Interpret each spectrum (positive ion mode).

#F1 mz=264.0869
strong (>30%): 178.0501 [C9H8NO3+] 202.0864 [C12H12NO2+] 264.0869 [precursor]
medium (5-30%): 69.0344 [C4H5O+] 70.0659 [C4H8N+] 87.0447 [C4H7O2+] 116.0710 [C5H10NO2+] 117.0746 120.0812 [C8H10N+] 121.0846 123.0444 [C7H7O2+] 150.0551 [C8H8NO2+] 156.0810 [C11H10N+] 184.0757 [C12H10NO+] 246.0772 [C13H12NO4+]
weak (<5%): 72.0815 175.0756 [C11H11O2+] 177.0544 [C10H9O3+]
Interpretation: Likely formula C13H13NO5 ([M+H]+, ion C13H14NO5+). Confidence 0.84. Collision energy 27.5.

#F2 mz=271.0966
strong (>30%): 203.0341 [C11H7O4+] 229.0860 271.0965 [precursor]
medium (5-30%): 69.0707 [C5H9+] 79.0550 91.0548 [C7H7+] 121.0651 131.0494 [C9H7O+] 147.0443 [C9H7O2+] 159.0443 [C10H7O2+] 201.0908 215.0340
weak (<5%): 93.0705 145.1015 155.0855 183.0806 187.0390 229.0523
Interpretation: [M+H]+ of C16H14O4. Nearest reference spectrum isoimperatorin, CC(C)=CCOc1c2ccoc2cc2oc(=O)ccc12; the fit is partial, so an isomer is as likely. The spectrum does not separate it from Imperatorin (CC(C)=CCOc1c2occc2cc2ccc(=O)oc12). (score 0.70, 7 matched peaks). Collision energy 27.5.

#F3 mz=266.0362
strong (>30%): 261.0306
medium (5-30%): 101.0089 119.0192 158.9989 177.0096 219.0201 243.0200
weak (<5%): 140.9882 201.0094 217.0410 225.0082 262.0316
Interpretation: Not annotated. Collision energy 27.5.

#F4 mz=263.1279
strong (>30%): 135.0806 [C9H11O+] 187.1117 [C13H15O+] 203.0703 [C12H11O3+] 203.1067 [C13H15O2+] 245.0808 245.1173 [C15H17O3+]
medium (5-30%): 91.0548 [C7H7+] 97.0652 [C6H9O+] 105.0703 [C8H9+] 107.0859 [C8H11+] 175.0392 [C10H7O3+] 199.1118 [C14H15O+] 215.1070 [C14H15O2+] 217.0858 [C13H13O3+] 217.1222 [C14H17O2+] 227.1066 [C15H15O2+] 233.1169 [C14H17O3+] 263.1274 [precursor]
Interpretation: Ion formula C15H19O4+; adduct and structure open. Confidence 1.00. Collision energy 27.5.

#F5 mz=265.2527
strong (>30%): 55.0551 [C4H7+] 67.0551 [C5H7+] 69.0707 [C5H9+] 79.0550 [C6H7+] 81.0706 [C6H9+] 83.0863 [C6H11+] 93.0705 [C7H9+] 95.0861 [C7H11+] 97.1018 [C7H13+] 109.1016 [C8H13+] 121.1015 [C9H13+] 135.1170 [C10H15+] 247.2422 [C18H31+] 265.2529 [precursor]
medium (5-30%): 57.0708 [C4H9+] 97.0653 [C6H9O+] 107.0859 [C8H11+] 149.1326 [C11H17+]
Interpretation: Likely formula C18H34O2 ([M+H-H2O]+, ion C18H33O+). Likely class: Fatty Acyls. Confidence 0.93. Collision energy 27.5.

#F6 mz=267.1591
strong (>30%): 67.0551 [C5H7+] 81.0706 [C6H9+] 105.0704 [C8H9+] 147.1170 [C11H15+] 267.1593 [precursor]
medium (5-30%): 55.0552 [C4H7+] 69.0707 [C5H9+] 79.0550 [C6H7+] 83.0499 [C5H7O+] 83.0862 [C6H11+] 91.0548 [C7H7+] 93.0705 [C7H9+] 95.0861 [C7H11+] 107.0860 [C8H11+] 119.0859 [C9H11+] 121.1015 [C9H13+] 123.1172 [C9H15+] 165.1276 [C11H17O+]
Interpretation: Ion formula C15H23O4+; adduct and structure open. Confidence 1.00. Collision energy 27.5.

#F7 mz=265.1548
strong (>30%): 145.0286 [C9H5O2+] 177.0548 [C10H9O3+ feruloyl acylium]
medium (5-30%): 72.0816 [C4H10N+ from *CCCCN] 89.1080 [C4H13N2+ from *NCCCCN] 117.0339 [C8H5O+] 149.0600 [C9H9O2+ from *C=Cc1ccc(O)c(OC)c1] 248.1286 [C14H18NO3+] 265.1550 [precursor]
weak (<5%): 89.0391 [C7H5+]
Interpretation: Putatively Feruloylputrescine (C14H20N2O3, [M+H]+): COc1cc(C=CC(=O)NCCCCN)ccc1O. Class: Phenylpropanoids and polyketides > Cinnamic acids and derivatives. Collision energy 27.5.

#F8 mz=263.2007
strong (>30%): 67.0551 [C5H7+] 79.0550 [C6H7+] 81.0706 [C6H9+] 91.0549 [C7H7+] 93.0705 [C7H9+] 95.0861 [C7H11+] 107.0860 [C8H11+] 109.1016 [C8H13+] 121.1015 [C9H13+] 135.1170 [C10H15+] 263.2007 [precursor]
medium (5-30%): 55.0552 [C4H7+] 69.0707 [C5H9+] 94.0739 105.0704 [C8H9+] 119.0859 [C9H11+] 133.1013 [C10H13+] 149.1330 [C11H17+]
Interpretation: Ion formula C17H27O2+; adduct and structure open. Confidence 1.00. Collision energy 27.5.

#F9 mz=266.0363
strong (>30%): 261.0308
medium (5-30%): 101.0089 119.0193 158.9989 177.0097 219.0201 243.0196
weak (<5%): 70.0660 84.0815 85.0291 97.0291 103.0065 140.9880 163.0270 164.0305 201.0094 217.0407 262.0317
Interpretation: Unknown. Collision energy 27.5.

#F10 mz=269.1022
strong (>30%): 91.0548 [C7H7+] 163.0756 [C10H11O2+] 191.0705 [C11H11O3+] 219.0654 [C12H11O4+] 237.0757 [C12H13O5+] 251.0917 [C13H15O5+]
medium (5-30%): 79.0550 [C6H7+] 84.0815 86.0972 105.0704 [C8H9+] 107.0497 [C7H7O+] 117.0703 [C9H9+] 125.0965 [C8H13O+] 131.0494 [C9H7O+] 145.0650 [C10H9O+] 173.0600 [C11H9O2+] 177.0547 [C10H9O3+] 209.0811 [C11H13O4+]
Interpretation: Best formula C13H16O6 as [M+H]+; not identified further. Collision energy 27.5.

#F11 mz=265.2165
strong (>30%): 67.0551 [C5H7+] 81.0706 [C6H9+] 95.0861 [C7H11+] 109.1016 [C8H13+] 265.2163 [precursor]
medium (5-30%): 55.0551 [C4H7+] 57.0706 [C4H9+] 69.0707 [C5H9+] 79.0549 [C6H7+] 91.0548 [C7H7+] 93.0703 [C7H9+] 95.0498 [C6H7O+] 107.0857 [C8H11+] 121.1018 [C9H13+] 122.0714 123.1171 [C9H15+] 137.0959 [C9H13O+] 163.0389
Interpretation: Ion formula C17H29O2+; adduct and structure open. Likely class: Fatty Acyls. Confidence 1.00. Collision energy 27.5.

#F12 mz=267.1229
strong (>30%): 125.0963 [C8H13O+] 147.0443 [C9H7O2+] 149.0601 [C9H9O2+] 177.0549 [C10H9O3+] 189.0550 [C11H9O3+] 189.0912 [C12H13O2+] 207.1018 [C12H15O3+] 231.1018 [C14H15O3+] 249.1121 [C14H17O4+]
medium (5-30%): 55.0188 [C3H3O+] 67.0551 [C5H7+] 69.0343 [C4H5O+] 81.0706 [C6H9+] 91.0548 [C7H7+] 93.0706 [C7H9+] 95.0862 [C7H11+] 161.0597 [C10H9O2+] 203.1066 [C13H15O2+]
Interpretation: The ion is best explained as C14H19O5+. Collision energy 27.5.

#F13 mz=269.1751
strong (>30%): 67.0549 [C5H7+] 69.0707 [C5H9+] 79.0550 [C6H7+] 81.0706 [C6H9+] 93.0705 [C7H9+] 95.0861 [C7H11+] 107.0860 [C8H11+] 149.1327 [C11H17+] 159.1170 [C12H15+] 269.1754 [precursor]
medium (5-30%): 55.0551 [C4H7+] 57.0344 [C3H5O+] 91.0548 [C7H7+] 105.0704 [C8H9+] 121.1016 [C9H13+] 133.1014 [C10H13+] 157.1014 [C12H13+] 213.1642
Interpretation: Ion formula C15H25O4+; adduct and structure open. Confidence 1.00. Collision energy 27.5.

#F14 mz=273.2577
strong (>30%): 69.0708 [C5H9+] 81.0706 [C6H9+] 93.0705 [C7H9+] 95.0862 [C7H11+] 107.0860 [C8H11+] 109.1016 [C8H13+] 121.1015 [C9H13+] 123.1172 [C9H15+] 135.1171 [C10H15+] 149.1326 [C11H17+] 273.2578 [precursor]
medium (5-30%): 67.0551 [C5H7+] 105.0703 [C8H9+] 119.0859 [C9H11+] 161.1326 [C12H17+] 163.1484 [C12H19+] 189.1643 [C14H21+] 217.1951 [C16H25+]
Interpretation: Ion formula C20H33+; adduct and structure open. Confidence 1.00. Collision energy 27.5.

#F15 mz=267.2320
strong (>30%): 55.0551 [C4H7+] 67.0551 [C5H7+] 81.0706 [C6H9+] 93.0705 [C7H9+] 95.0861 [C7H11+] 100.1127 105.0704 [C8H9+] 107.0860 [C8H11+] 109.1016 [C8H13+] 119.0859 [C9H11+] 121.1015 [C9H13+] 133.1013 [C10H13+] 147.1168 211.1482
medium (5-30%): 69.0707 [C5H9+] 91.0548 [C7H7+] 123.1172 [C9H15+] 169.1014
Interpretation: Ion formula C17H31O2+; adduct and structure open. Confidence 1.00. Collision energy 27.5.

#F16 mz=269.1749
strong (>30%): 57.0344 [C3H5O+] 67.0551 [C5H7+] 69.0707 [C5H9+] 79.0550 [C6H7+] 81.0706 [C6H9+] 93.0705 [C7H9+] 107.0860 [C8H11+] 149.1328 [C11H17+] 269.1746 [precursor]
medium (5-30%): 55.0551 [C4H7+] 83.0863 [C6H11+] 91.0549 [C7H7+] 95.0861 [C7H11+] 97.0654 [C6H9O+] 111.0808 [C7H11O+] 121.1015 [C9H13+] 159.1172 [C12H15+] 195.1381 [C12H19O2+]
Interpretation: Ion formula C15H25O4+; adduct and structure open. Confidence 1.00. Collision energy 27.5.

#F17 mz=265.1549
strong (>30%): 145.0285 [C9H5O2+] 177.0548 [C10H9O3+ feruloyl acylium]
medium (5-30%): 72.0816 [C4H10N+ from *CCCCN] 89.0391 [C7H5+] 89.1080 [C4H13N2+ from *NCCCCN] 117.0339 [C8H5O+] 149.0598 [C9H9O2+ from *C=Cc1ccc(O)c(OC)c1] 265.1548 [precursor]
weak (<5%): 115.0869 [C5H11N2O+ from *C(=O)NCCCCN] 248.1284 [C14H18NO3+]
Interpretation: [M+H]+, C14H20N2O3, C(=Cc1ccc(O)c(OC)c1)C(=O)NCCCCN, Feruloylputrescine [level 2]. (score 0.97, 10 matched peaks). Collision energy 27.5.

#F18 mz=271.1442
strong (>30%): 255.1130 [C15H15N2O2+] 256.1207 [C15H16N2O2+•] 271.1442 [precursor]
medium (5-30%): 168.0809 [C12H10N+] 183.1045 [C13H13N+•] 198.1280 [C14H16N+] 213.1025 [C13H13N2O+] 226.1231 [C15H16NO+] 227.1179 [C14H15N2O+] 228.1257 [C14H16N2O+•] 243.1494 [C15H19N2O+]
weak (<5%): 169.0882 182.0969 [C13H12N+] 199.0870 [C12H11N2O+] 211.0995 212.0948 241.0972 [C14H13N2O2+] 269.1290
Interpretation: Likely formula C16H18N2O2 ([M+H]+, ion C16H19N2O2+). Confidence 0.92. Collision energy 27.5.

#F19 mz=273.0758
strong (>30%): 107.0496 [C7H7O+] 119.0495 [C8H7O+] 123.0443 [C7H7O2+]
medium (5-30%): 86.0971 91.0548 [C7H7+] 95.0498 [C6H7O+] 121.0289 [C7H5O2+] 133.0650 [C9H9O+] 145.0646 [C10H9O+] 147.0442 [C9H7O2+] 149.0234 [C8H5O3+] 151.0391 [C8H7O3+] 161.0602 [C10H9O2+] 215.0705 [C13H11O3+] 243.0654 [C14H11O4+] 245.0804 [C14H13O4+] 255.0651 [C15H11O4+] 273.0756 [precursor]
Interpretation: Likely formula C15H12O5 ([M+H]+, ion C15H13O5+). Confidence 0.78. Collision energy 27.5.
Ranked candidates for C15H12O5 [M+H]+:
- BIDD:ER0071, O=C1c2c(O)cc(O)cc2OCC1c1ccc(O)cc1, p=0.36
- something else, p=0.64

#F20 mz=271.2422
strong (>30%): 81.0706 [C6H9+] 95.0861 [C7H11+] 271.2422 [precursor]
medium (5-30%): 67.0551 [C5H7+] 69.0707 [C5H9+] 93.0705 [C7H9+] 105.0703 [C8H9+] 107.0859 [C8H11+] 109.1017 [C8H13+] 119.0859 [C9H11+] 121.1016 [C9H13+] 131.0856 [C10H11+] 133.1015 [C10H13+] 145.1013 [C11H13+] 147.1170 [C11H15+] 159.1172 [C12H15+] 161.1327 [C12H17+] 173.1331 [C13H17+]
Interpretation: Ion formula C20H31+; adduct and structure open. Confidence 1.00. Collision energy 27.5.

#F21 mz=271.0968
strong (>30%): 215.0341 [C12H7O4+] 229.0498 [C13H9O4+]
medium (5-30%): 117.0703 [C9H9+] 131.0495 [C9H7O+] 145.0650 [C10H9O+] 159.0444 [C10H7O2+] 173.0599 [C11H9O2+] 187.0393 [C11H7O3+] 201.0549 [C12H9O3+] 271.0968 [precursor]
weak (<5%): 115.0546 203.0340 226.1221
Interpretation: Likely formula C16H14O4 ([M+H]+, ion C16H15O4+). Likely class: Coumarins and derivatives. Confidence 0.84. Collision energy 27.5.

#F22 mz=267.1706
strong (>30%): 72.0816 [C4H10N+] 86.0971 [C5H12N+] 123.0443 [C7H7O2+] 267.1705 [precursor]
medium (5-30%): 55.0187 [C3H3O+] 103.1235 [C5H15N2+] 126.0915 [C7H12NO+] 165.0548 [C9H9O3+] 218.1176 [C13H16NO2+] 236.1282 [C13H18NO3+] 249.1599 [C14H21N2O2+]
weak (<5%): 114.0917 137.0599
Interpretation: Likely formula C14H22N2O3 ([M+H]+, ion C14H23N2O3+). Likely class: Phenols. Confidence 0.97. Collision energy 27.5.
Ranked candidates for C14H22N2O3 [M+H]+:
- CNCCCCNC(=O)CCc1ccc(O)cc1O (in silico), p=0.12
- CNCCCCNC(=O)CCc1ccc(O)c(O)c1 (in silico), p=0.09
- something else, p=0.79

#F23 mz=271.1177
strong (>30%): 125.0600 [C7H9O2+] 151.0391 [C8H7O3+]
medium (5-30%): 70.0659 72.0815 73.0292 [C3H5O2+] 110.0366 179.0705 [C10H11O3+] 197.0809 [C10H13O4+] 271.1190 [precursor]
weak (<5%): 68.9979 93.0339 111.0444 116.0712 147.0652 [C6H11O4+] 149.0595 151.0746 225.0768 253.1084
Interpretation: Likely formula C13H18O6 ([M+H]+, ion C13H19O6+). Likely class: Organooxygen compounds. Confidence 0.96. Collision energy 27.5.
Ranked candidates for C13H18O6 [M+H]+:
- COc1cc(C(=O)CCOCC(O)CO)ccc1O (in silico), p=0.18
- something else, p=0.82

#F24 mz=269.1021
strong (>30%): 191.0704 [C11H11O3+] 219.0654 [C12H11O4+] 251.0916 [C13H15O5+]
medium (5-30%): 69.0344 [C4H5O+] 79.0550 [C6H7+] 81.0706 [C6H9+] 91.0548 [C7H7+] 109.0652 [C7H9O+] 117.0704 [C9H9+] 125.0964 [C8H13O+] 137.0596 [C8H9O2+] 145.0648 [C10H9O+] 163.0756 [C10H11O2+] 165.0551 [C9H9O3+] 173.0598 [C11H9O2+] 177.0548 [C10H9O3+] 237.0757 [C12H13O5+] 269.1045 [precursor]
Interpretation: Likely formula C13H16O6 ([M+H]+, ion C13H17O6+). Confidence 0.95. Collision energy 27.5.

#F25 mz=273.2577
strong (>30%): 69.0707 [C5H9+] 81.0706 [C6H9+] 95.0861 [C7H11+] 107.0860 [C8H11+] 109.1015 [C8H13+] 121.1016 [C9H13+] 135.1170 [C10H15+] 149.1328 [C11H17+] 163.1482 [C12H19+] 243.1207 273.2578 [precursor]
medium (5-30%): 67.0550 [C5H7+] 83.0863 [C6H11+] 93.0705 [C7H9+] 105.0704 [C8H9+] 123.1171 [C9H15+] 177.1638 [C13H21+] 217.1946 [C16H25+]
Interpretation: Ion formula C20H33+; adduct and structure open. Confidence 1.00. Collision energy 27.5.

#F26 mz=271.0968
strong (>30%): 215.0340 [C12H7O4+] 216.0419 [C12H8O4+•] 271.0966 [precursor]
medium (5-30%): 131.0494 [C9H7O+] 147.0447 [C9H7O2+] 159.0442 [C10H7O2+] 160.0520 [C10H8O2+•] 187.0391 [C11H7O3+] 229.0499 [C13H9O4+] 256.0732 [C15H12O4+•]
weak (<5%): 81.0706 [C6H9+] 171.0442 [C11H7O2+] 183.0807 [C13H11O+] 188.0472 191.0343 [C10H7O4+] 201.0543 [C12H9O3+] 210.0677 211.0756 [C14H11O2+]
Interpretation: Likely formula C16H14O4 ([M+H]+, ion C16H15O4+). Likely class: Coumarins and derivatives. Confidence 0.92. Collision energy 27.5.

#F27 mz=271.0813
strong (>30%): 69.0343 [C4H5O+] 81.0343 [C5H5O+] 99.0446 [C5H7O2+] 109.0289 [C6H5O2+] 127.0393 [C6H7O3+]
medium (5-30%): 53.0396 [C4H5+] 71.0500 [C4H7O+] 73.0292 [C3H5O2+] 83.0498 [C5H7O+] 85.0291 [C4H5O2+] 91.0548 [C7H7+] 97.0291 [C5H5O2+] 103.0395 [C4H7O3+] 153.0702 165.0703 183.0808 211.0762 271.0821 [precursor]
Interpretation: Ion formula C12H15O7+; adduct and structure open. Confidence 0.99. Collision energy 27.5.

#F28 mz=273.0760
strong (>30%): 107.0497 [C7H7O+] 119.0496 [C8H7O+] 123.0444 [C7H7O2+]
medium (5-30%): 68.9980 [C3HO2+] 84.0817 91.0549 [C7H7+] 95.0498 [C6H7O+] 121.0287 [C7H5O2+] 133.0652 [C9H9O+] 139.0396 [C7H7O3+] 147.0443 [C9H7O2+] 149.0237 [C8H5O3+] 151.0393 [C8H7O3+] 215.0706 [C13H11O3+] 243.0658 [C14H11O4+] 245.0808 [C14H13O4+] 255.0652 [C15H11O4+] 273.0756 [precursor]
Interpretation: Likely formula C15H12O5 ([M+H]+, ion C15H13O5+). Confidence 0.79. Collision energy 27.5.
Ranked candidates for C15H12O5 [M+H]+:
- BIDD:ER0071, O=C1c2c(O)cc(O)cc2OCC1c1ccc(O)cc1, p=0.36
- something else, p=0.64

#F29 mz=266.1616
strong (>30%): 136.0619 [C5H6N5+] 266.1608 [precursor]
medium (5-30%): 234.1351 [C11H16N5O+]
weak (<5%): 71.0500 81.0706 119.0356
Interpretation: Likely formula C12H19N5O2 ([M+H]+, ion C12H20N5O2+). Likely class: Imidazopyrimidines. Confidence 0.99. Collision energy 27.5.

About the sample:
Source given for the study: Ficus carica
Instrument: Q Exactive
Title: Reference metabolome of Ficus carica, several tissues, redundant spectra removed
